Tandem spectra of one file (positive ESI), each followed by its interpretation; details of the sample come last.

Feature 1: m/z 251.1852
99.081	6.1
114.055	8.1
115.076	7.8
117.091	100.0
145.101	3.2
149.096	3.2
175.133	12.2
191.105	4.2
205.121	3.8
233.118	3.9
Likely formula C12H26O5 ([M+H]+, ion C12H27O5+). Eluted at 4.5 min.

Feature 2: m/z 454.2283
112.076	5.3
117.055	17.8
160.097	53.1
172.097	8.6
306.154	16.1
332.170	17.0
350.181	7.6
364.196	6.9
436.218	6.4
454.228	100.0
The ion is C19H36NO11+. Likely class: Carboxylic acids and derivatives. Eluted at 4.5 min.

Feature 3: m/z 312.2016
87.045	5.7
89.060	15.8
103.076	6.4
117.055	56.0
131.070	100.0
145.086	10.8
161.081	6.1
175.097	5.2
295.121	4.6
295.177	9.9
Likely formula C13H26O7 ([M+NH4]+, ion C13H30NO7+). Eluted at 4.5 min.
Chance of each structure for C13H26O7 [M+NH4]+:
  COCCOCCOCCOCCOCCC(=O)OC 0.13
  CCOC(=O)COCCOCCOCCOCCOC 0.03
  other 0.84

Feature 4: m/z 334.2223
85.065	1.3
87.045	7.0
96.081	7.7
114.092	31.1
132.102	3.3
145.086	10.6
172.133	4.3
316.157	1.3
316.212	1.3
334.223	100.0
Best ion formula, uncertain: C16H32NO6+. Eluted at 4.6 min.

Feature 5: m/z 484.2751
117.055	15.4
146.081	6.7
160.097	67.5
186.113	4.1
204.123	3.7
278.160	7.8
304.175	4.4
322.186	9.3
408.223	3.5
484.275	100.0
The ion is C21H42NO11+. Eluted at 4.6 min.

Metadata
Source given for the study: environmental samples
Mass spectrometer: Q Exactive
Preparation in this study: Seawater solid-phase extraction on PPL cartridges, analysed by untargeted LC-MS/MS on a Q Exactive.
Extract: PPL solid-phase extraction
Material: coastal sea water DOM
Study: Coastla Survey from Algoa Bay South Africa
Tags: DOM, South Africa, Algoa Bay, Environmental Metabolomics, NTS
